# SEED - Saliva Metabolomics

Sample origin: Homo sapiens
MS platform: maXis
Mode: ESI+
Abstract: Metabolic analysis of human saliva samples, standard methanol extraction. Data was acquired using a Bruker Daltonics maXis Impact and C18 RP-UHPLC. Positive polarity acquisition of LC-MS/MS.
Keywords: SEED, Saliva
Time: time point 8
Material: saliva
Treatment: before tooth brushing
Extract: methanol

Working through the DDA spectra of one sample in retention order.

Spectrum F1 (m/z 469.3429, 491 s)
strong (>30%): 188.071 [C11H10NO2+]
medium (5-30%): 159.092 [C10H11N2+] 146.060 [C9H8NO+] 189.074 140.069 132.082 [C9H10N+] 205.095
weak (<5%): 467.303 160.097 423.334 130.066 277.070 368.355 467.228
ID: Likely formula C29H44N2O3 ([M+H]+, ion C29H45N2O3+). Estimated probability 0.97.

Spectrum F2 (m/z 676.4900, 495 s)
strong (>30%): 535.472 [C34H63O4+ (loss of C2H8NO4P)] 184.074 [C5H15NO4P+] 536.477
medium (5-30%): 537.484 [C34H65O4+ (loss of C2H6NO4P)] 237.222 [C16H29O+] 280.264 [C18H34NO+] 225.219
weak (<5%): 581.248 298.275 [C18H36NO2+] 185.078 123.114 311.257 312.269 85.101 135.116 137.133 121.101 109.101 149.131 299.258 219.210 125.000
ID: Ion formula C36H71NO8P+; adduct and structure open. Likely class: Glycerophospholipids. Estimated probability 1.00.

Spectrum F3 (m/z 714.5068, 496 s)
strong (>30%): 573.487 [C37H65O4+ (loss of C2H8NO4P)] 574.497 [C33H69NO4P+ (loss of C6H4O4)]
medium (5-30%): 575.516 184.074 [C5H15NO4P+] 121.102 [C9H13+] 312.290 [C19H38NO2+]
weak (<5%): 282.279 [C18H36NO+] 95.086 239.238 304.265 261.220 313.274 135.117 335.258 93.069 339.292 83.087 336.288 133.100 576.518 173.134 305.267
ID: Ion formula C39H73NO8P+; adduct and structure open. Estimated probability 1.00.

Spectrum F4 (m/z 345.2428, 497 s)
strong (>30%): 151.039 [C8H7O3+ (loss of C14H26)] 133.029 [C8H5O2+] 161.060 [C10H9O2+ (loss of C12H24O)] 173.060 [C11H9O2+ (loss of C11H24O)]
medium (5-30%): 327.232 [C22H31O2+ (loss of H2O)] 133.065 [C9H9O+] 175.076 [C11H11O2+ (loss of C11H22O)] 147.081 [C10H11O+ (loss of C12H22O2)] 145.065 [C10H9O+] 159.044 [C10H7O2+ (loss of C12H26O)] 191.071 [C11H11O3+ (loss of C11H22)] 187.076 [C12H11O2+ (loss of C10H22O)] 201.091 107.049 [C7H7O+] 177.055 [C10H9O3+ (loss of C12H24)] 159.081 [C11H11O+ (loss of C11H22O2)] 147.044 [C9H7O2+ (loss of C13H26O)] 173.096 183.081 95.086 [C7H11+] 152.043 105.070 [C8H9+]
ID: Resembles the [M+H]+ spectrum of 2-Hydroxy-6-[(8Z,11Z)-8,11,14-pentadecatrien-1-yl]benzoic acid (C=CCC=CCC=CCCCCCCCc1cccc(O)c1C(=O)O, m/z 343.2268); the precursor differs by +H2. 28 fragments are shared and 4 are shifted. Formula C22H32O3, [M+H]+. Treat the relationship as a lead only.

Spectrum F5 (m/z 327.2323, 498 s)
strong (>30%): 147.081 [C10H11O+ (loss of C12H20O)] 133.065 [C9H9O+ (loss of C13H22O)] 145.064 [C10H9O+ (loss of C12H22O)] 95.086 [C7H11+] 109.101 [C8H13+] 81.070 [C6H9+] 327.232 [precursor] 161.060 [C10H9O2+ (loss of C12H22)]
medium (5-30%): 175.077 107.050 [C7H7O+] 173.060 [C11H9O2+ (loss of C11H22)] 157.065 [C11H9O+ (loss of C11H22O)] 159.081 [C11H11O+ (loss of C11H20O)] 173.096 [C12H13O+ (loss of C10H18O)] 135.044 [C8H7O2+ (loss of C14H24)] 131.085 [C10H11+ (loss of C12H20O2)] 105.071 183.080 [C13H11O+ (loss of C9H20O)] 171.081 [C12H11O+ (loss of C10H20O)] 149.061 [C9H9O2+ (loss of C13H22)] 161.097 [C11H13O+ (loss of C11H18O)] 185.096 [C13H13O+ (loss of C9H18O)]
ID: Ion formula C22H31O2+; adduct and structure open. Estimated probability 1.00. Co-elutes with F4, which gives this ion as a fragment: possibly formed in the source.

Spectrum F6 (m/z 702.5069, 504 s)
strong (>30%): 184.074 [C5H15NO4P+] 561.488 [C36H65O4+ (loss of C2H8NO4P)] 566.552 [C36H72NO3+ (loss of C2HO5P)]
medium (5-30%): 562.495 [C32H69NO4P+ (loss of C6H4O4)] 185.077 564.533 [C36H70NO3+ (loss of C2H3O5P)] 340.321 [C21H42NO2+]
weak (<5%): 563.502 [C36H67O4+ (loss of C2H6NO4P)] 516.478 640.465 339.288 337.275 567.551 95.086 565.536 306.279 298.275 109.101 124.999 123.118 641.469 263.238
ID: Ion formula C38H73NO8P+; adduct and structure open. Estimated probability 1.00.

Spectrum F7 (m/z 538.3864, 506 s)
strong (>30%): 397.368 [C25H49O3+ (loss of C2H8NO4P)] 398.372
medium (5-30%): 535.269 366.377 104.107 [C5H14NO+] 536.278 184.073 [C5H15NO4P+]
weak (<5%): 367.371 155.011 536.367 282.278 81.070 369.242 351.230 399.377 216.059 535.351 435.250 98.984 355.066 173.024 111.116
ID: Ion formula C27H57NO7P+; adduct and structure open. Estimated probability 1.00.

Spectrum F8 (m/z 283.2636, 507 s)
strong (>30%): 135.117 [C10H15+ (loss of C8H20O2)] 95.085 [C7H11+ (loss of C11H24O2)] 93.070 [C7H9+ (loss of C11H26O2)] 121.101 [C9H13+ (loss of C9H22O2)] 97.065 [C6H9O+ (loss of C12H26O)] 97.101 [C7H13+ (loss of C11H22O2)] 83.085 [C6H11+] 107.086 [C8H11+ (loss of C10H24O2)] 81.069 [C6H9+] 109.101 [C8H13+ (loss of C10H22O2)] 69.069 [C5H9+] 149.132 [C11H17+ (loss of C7H18O2)] 111.081 [C7H11O+ (loss of C11H24O)]
medium (5-30%): 163.148 139.111 [C9H15O+ (loss of C9H20O)] 91.054 [C7H7+ (loss of C11H28O2)] 79.054 [C6H7+] 153.128 [C10H17O+ (loss of C8H18O)] 177.163 111.117 [C8H15+ (loss of C10H20O2)] 125.097 [C8H13O+ (loss of C10H22O)] 247.242 [C18H31+ (loss of 2 H2O)]
ID: Likely formula C18H34O2 ([M+H]+, ion C18H35O2+). Estimated probability 0.85.

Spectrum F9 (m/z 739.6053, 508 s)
strong (>30%): 381.298
medium (5-30%): 382.301 184.074 [C9H12O4+•] 599.504 600.530 683.500
weak (<5%): 601.538 [C36H73O6+ (loss of C6H11NaO2)] 383.304 684.496 146.981 560.503 336.290 338.306 164.009 86.096 308.294 537.528 681.478 379.283 306.280 561.503
ID: Ion formula C42H84NaO8+; adduct and structure open. Estimated probability 0.96.

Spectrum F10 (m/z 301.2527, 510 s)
strong (>30%): 121.064 [C8H9O+ (loss of C13H24)] 147.081 [C10H11O+ (loss of C11H22)] 107.049 [C7H7O+ (loss of C14H26)] 133.065 [C9H9O+ (loss of C12H24)] 161.096 [C11H13O+ (loss of C10H20)]
medium (5-30%): 175.112 [C12H15O+ (loss of C9H18)] 162.100 134.070 148.083 245.190 [C17H25O+ (loss of C4H8)] 301.251 [precursor] 135.081 [C9H11O+ (loss of C12H22)]
weak (<5%): 217.158 [C15H21O+ (loss of C6H12)] 91.052 108.051 133.103
ID: Tentative composition C21H33O+. Estimated probability 0.87.
Candidates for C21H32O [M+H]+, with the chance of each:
3-[(2E,5E)-pentadeca-2,5-dienyl]phenol, CCCCCCCCCC=CCC=CCc1cccc(O)c1 0.23
something else 0.77

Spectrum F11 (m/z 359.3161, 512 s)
strong (>30%): 95.086 [C7H11+] 341.305 [C21H41O3+ (loss of H2O)] 109.101 [C8H13+] 85.101 [C6H13+]
medium (5-30%): 81.070 [C6H9+] 97.101 [C7H13+] 71.085 [C5H11+] 267.269 [C18H35O+ (loss of C3H8O3)] 123.117 [C9H15+] 342.309 83.085 [C6H11+] 285.278 [C18H37O2+ (loss of C3H6O2)] 67.054 [C5H7+] 111.117 [C8H15+] 137.132 [C10H17+] 151.147 96.089 98.105 82.072 286.282 89.059 249.259 [C18H33+ (loss of C3H10O4)]
ID: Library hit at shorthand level: MG 18:0 | C21H42O4 | [M+H]+.

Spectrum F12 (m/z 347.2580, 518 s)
strong (>30%): 151.039 [C8H7O3+ (loss of C14H28)] 133.028 [C8H5O2+] 161.060 [C10H9O2+ (loss of C12H26O)]
medium (5-30%): 175.075 [C11H11O2+ (loss of C11H24O)] 133.064 [C9H9O+] 147.081 [C10H11O+] 329.248 [C22H33O2+ (loss of H2O)] 145.064 [C10H9O+] 107.049 [C7H7O+] 179.071 [C10H11O3+ (loss of C12H24)] 152.043 105.034 134.032 161.098
weak (<5%): 162.064 105.069 185.095 [C13H13O+ (loss of C9H22O2)] 135.044 [C8H7O2+] 347.258 [precursor] 159.080 [C11H11O+ (loss of C11H24O2)] 189.093 147.044
ID: C22H34O3, [M+H]+: Ginkgolic acid or an isomer (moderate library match). CCCCCCC=CCCCCCCCc1cccc(O)c1C(=O)O The spectrum does not place double bonds or branches.

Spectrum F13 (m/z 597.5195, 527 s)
strong (>30%): 115.087 [C5H11N2O+] 597.520 [precursor] 323.268 [C19H35N2O2+] 341.280 [C19H37N2O3+]
medium (5-30%): 324.260 305.260 [C19H33N2O+] 371.329 70.066 [C4H8N+] 209.190 [C14H25O+] 116.071 [C5H10NO2+] 133.096 [C5H13N2O2+] 116.090 342.280 159.077 [C6H11N2O3+] 359.291 [C19H39N2O4+] 579.512 [C35H67N2O4+ (loss of H2O)] 325.259
weak (<5%): 369.315 351.299 [C21H39N2O2+] 306.261 191.178 281.263
ID: Likely formula C35H68N2O5 ([M+H]+, ion C35H69N2O5+). Estimated probability 0.98.
Candidates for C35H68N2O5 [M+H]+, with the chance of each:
CCCCCCCCCCCCCCCC(=O)OC(CCCCCCCCCCC)CC(=O)NC(CCCN)C(=O)O (in silico) 0.19
CCCCCCCCCCCCCCCC(=O)OC(CCCCCC)CCCCCCC(=O)NC(CCCN)C(=O)O 0.04
CCCCCCCCCCCCCCCC(=O)NCCCC(NC(=O)CC(O)CCCCCCCCCCC)C(=O)O (in silico) 0.03
something else 0.74

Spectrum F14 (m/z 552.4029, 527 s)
strong (>30%): 550.629 411.384 [C26H51O3+ (loss of C2H8NO4P)]
medium (5-30%): 412.386 380.388 [C25H50NO+ (loss of C3H9O6P)]
weak (<5%): 439.221 417.238 173.023 298.351 377.392 175.089 552.404 [precursor] 155.011 381.392 413.394 85.100 95.086 198.056 237.104 550.451 97.100 104.110 223.063
ID: [M+H]+ of LPE 23:0, C28H58NO7P (rule-based lipid annotation).

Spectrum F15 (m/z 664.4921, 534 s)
strong (>30%): 523.473 [C33H63O4+ (loss of C2H8NO4P)] 524.474
medium (5-30%): 522.487 [C33H64NO3+ (loss of C2H7O5P)] 211.206 [C14H27O+] 525.477 184.075 [C12H10NO+] 239.239 95.085 [C7H11+]
weak (<5%): 664.483 85.101 [C6H13+] 254.248 282.281 123.117 109.102 313.273 264.271 661.463 285.245 137.133 111.116 85.028 662.457
ID: Ion formula C35H71NO8P+; adduct and structure open. Estimated probability 1.00.

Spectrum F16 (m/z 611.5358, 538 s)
strong (>30%): 115.087 [C5H11N2O+] 264.269 [C18H34N+] 351.301 [C21H39N2O2+] 611.537 [precursor] 369.311 [C21H41N2O3+] 138.055 [C7H8NO2+]
medium (5-30%): 352.291 116.071 [C5H10NO2+] 370.314 333.290 [C21H37N2O+] 387.321 [C21H43N2O4+] 168.065 [C8H10NO3+] 237.222 [C16H29O+] 357.313 [C20H41N2O3+] 265.273 133.098 [C5H13N2O2+] 520.508 [C34H66NO2+ (loss of C2H5NO3)] 353.291 252.268 [C17H34N+] 126.055 [C6H8NO2+] 70.065 [C4H8N+] 282.280 [C18H36NO+]
ID: Tentative composition C36H71N2O5+. Estimated probability 0.69.
Candidates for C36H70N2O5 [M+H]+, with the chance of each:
CCCCCCCCCCCCCC(CC(=O)NC(CCCN)C(=O)O)OC(=O)CCCCCCCCCCCC(C)C (in silico) 0.08
CC(C)CCCCCCCCCCCC(=O)OC(CCCCCCCCCCC(C)C)CC(=O)NC(CCCN)C(=O)O (in silico) 0.06
something else 0.86

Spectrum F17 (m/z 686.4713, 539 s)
strong (>30%): 184.073 164.008 [C2H8NNaO4P+] 523.469
medium (5-30%): 686.473 [precursor] 545.456 [C33H62NaO4+ (loss of C2H8NO4P)] 643.431 [C33H65NaO8P+ (loss of C2H5N)] 120.966 549.489 524.475 546.458 644.437
weak (<5%): 339.291 [C21H39O3+] 325.274 86.095 185.074 550.494 387.190 525.478 311.260 145.997 547.470 340.292
ID: Ion formula C35H70NNaO8P+; adduct and structure open. Estimated probability 0.96.

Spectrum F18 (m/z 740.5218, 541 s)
strong (>30%): 599.503 [C39H67O4+ (loss of C2H8NO4P)] 600.507 313.275 [C19H37O3+]
medium (5-30%): 184.073 [C5H15NO4P+] 203.180 [C15H23+] 599.428 [C33H62NO6P+•] 314.278 601.512 239.239 308.295 [C20H38NO+] 330.280 [C22H36NO+]
weak (<5%): 306.281 [C20H36NO+] 282.279 [C18H36NO+] 361.276 119.087 109.101 [C8H13+] 600.432 558.488 133.101 304.262 93.070 682.481
ID: Ion formula C41H75NO8P+; adduct and structure open. Estimated probability 1.00.

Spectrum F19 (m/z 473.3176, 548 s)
strong (>30%): 361.193 [C21H30O3P+ (loss of C8H16)] 305.130 [C17H22O3P+ (loss of C12H24)]
medium (5-30%): 362.197 249.068 [C13H14O3P+] 417.255 [C25H38O3P+ (loss of C4H8)] 306.135 418.259
weak (<5%): 250.073 473.319 [precursor] 363.201 173.036 147.118
ID: Likely formula C29H45O3P ([M+H]+, ion C29H46O3P+). Estimated probability 0.94.
Candidates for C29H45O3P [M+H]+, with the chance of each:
CC(C)(C)c1ccc(OP(C)(=O)Oc2ccc(C(C)(C)C)cc2C(C)(C)C)c(C(C)(C)C)c1 0.25
bis(2,4-ditert-butylphenyl) methyl phosphite, COP(Oc1ccc(C(C)(C)C)cc1C(C)(C)C)Oc1ccc(C(C)(C)C)cc1C(C)(C)C 0.14
Cc1cc(C(C)(C)C)c(OP(O)Oc2ccc(C(C)(C)C)cc2C(C)(C)C)c(C(C)(C)C)c1 0.11
something else 0.50

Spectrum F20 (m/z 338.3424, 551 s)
strong (>30%): 97.101 [C7H13+] 135.117 [C10H15+] 83.085 [C6H11+] 338.342 [precursor] 95.085 [C7H11+] 121.101 [C9H13+] 114.092 [C6H12NO+] 149.133 [C11H17+ (loss of C11H27NO)] 93.070 [C7H9+] 107.086 [C8H11+] 100.076 [C5H10NO+] 111.081 [C7H11O+] 303.305 [C22H39+ (loss of H2O + NH3)] 125.096 [C8H13O+] 109.101 [C8H13+] 97.065 [C6H9O+] 81.070 [C6H9+] 111.117 [C8H15+] 321.316 [C22H41O+ (loss of NH3)] 69.070 [C5H9+] 163.148 [C12H19+ (loss of C10H25NO)] 139.112 [C9H15O+ (loss of C13H29N)]
ID: Ion formula C22H44NO+; adduct and structure open. Estimated probability 1.00.

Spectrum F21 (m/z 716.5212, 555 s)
strong (>30%): 575.503 [C37H67O4+ (loss of C2H8NO4P)] 262.254 [C18H32N+] 576.506
medium (5-30%): 577.513 184.074 [C5H15NO4P+] 516.477 [C34H62NO2+] 534.489 [C34H64NO3+ (loss of C5H11O5P)] 263.256 280.263 [C18H34NO+] 164.009 696.540 250.254 [C17H32N+] 578.520 517.480 265.254 [C18H33O+] 550.491 535.491 121.101 [C9H13+] 237.222 [C16H29O+]
weak (<5%): 135.118 713.489 504.476
ID: Ion formula C39H75NO8P+; adduct and structure open. Estimated probability 0.93.

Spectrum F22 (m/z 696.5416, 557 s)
strong (>30%): 262.254 [C18H32N+]
medium (5-30%): 263.256 516.477 [C34H62NO2+ (loss of C6H12O6)] 250.252 [C17H32N+] 280.265 [C18H34NO+] 517.482 [C31H65O5+ (loss of C9H9NO3)] 518.490 [C34H64NO2+ (loss of C6H10O6)] 184.074 [C12H10NO+]
weak (<5%): 504.477 [C33H62NO2+ (loss of C7H12O6)] 534.489 [C34H64NO3+ (loss of C6H10O5)] 696.538 [precursor] 272.256 693.524 552.498 245.229 694.528 264.260 281.266 335.254 233.226 251.257 519.498
ID: Likely formula C40H73NO8 ([M+H]+, ion C40H74NO8+). Estimated probability 0.98.

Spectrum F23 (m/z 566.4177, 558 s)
strong (>30%): 425.399 [C27H53O3+ (loss of C2H8NO4P)] 426.402
medium (5-30%): 394.406 [C26H52NO+ (loss of C3H9O6P)] 164.919
weak (<5%): 395.411 427.402 155.009 98.985 216.064 564.606 109.101 142.029 563.434 173.023 310.310 123.117 97.105 506.372 124.016 505.364 137.057
ID: Level 3: LPE 24:0 | C29H60NO7P | [M+H]+.

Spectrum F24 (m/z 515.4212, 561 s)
strong (>30%): 176.071 [C10H10NO2+] 175.087 [C10H11N2O+] 193.097 [C10H13N2O2+]
medium (5-30%): 497.409 [C32H53N2O2+ (loss of H2O)] 158.060 [C10H8NO+] 177.074 515.422 [precursor] 148.076 [C9H10NO+] 146.060 [C9H8NO+] 498.414 262.252 [C18H32N+] 194.100 164.071 [C9H10NO2+] 148.039 [C8H6NO2+]
weak (<5%): 150.055 130.066 191.080 513.404 147.061 263.256 499.413 340.359
ID: Likely formula C32H54N2O3 ([M+H]+, ion C32H55N2O3+). Estimated probability 0.99.
Candidates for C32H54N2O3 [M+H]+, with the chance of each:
CCCCCCCCCCCCCCCCCCCCCC(=O)NCCc1c[nH]c2ccc(O)c(O)c12 (in silico) 0.09
CCCCCCCCCCCCCCCCCCCCCC(=O)NCCc1c[nH]c2cc(O)c(O)cc12 (in silico) 0.04
CCCCCCCCCCCCCCCCCCCCCC(=O)NCCC1C(=O)Nc2ccc(O)cc21 (in silico) 0.03
CCCCCCCCCCCCCCCCCCCCCC(=O)NCCc1c[nH]c2c(O)cc(O)cc12 (in silico) 0.03
something else 0.81

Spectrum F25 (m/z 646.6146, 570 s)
strong (>30%): 264.269 [C18H34N+] 262.254 [C18H32N+]
medium (5-30%): 265.273 282.280 [C18H36NO+] 263.256 628.603 [C42H78NO2+ (loss of H2O)] 280.262 [C18H34NO+] 252.268 [C17H34N+] 285.241 [C17H33O3+] 299.262 507.440
weak (<5%): 250.257 236.239 610.595 [C42H76NO+ (loss of 2 H2O)] 629.604 644.538 643.584 135.116 266.279 115.086 611.604 253.272
ID: Cer 42:3;O2, C42H79NO3, [M+H]+; ceramide by its class-specific fragments.
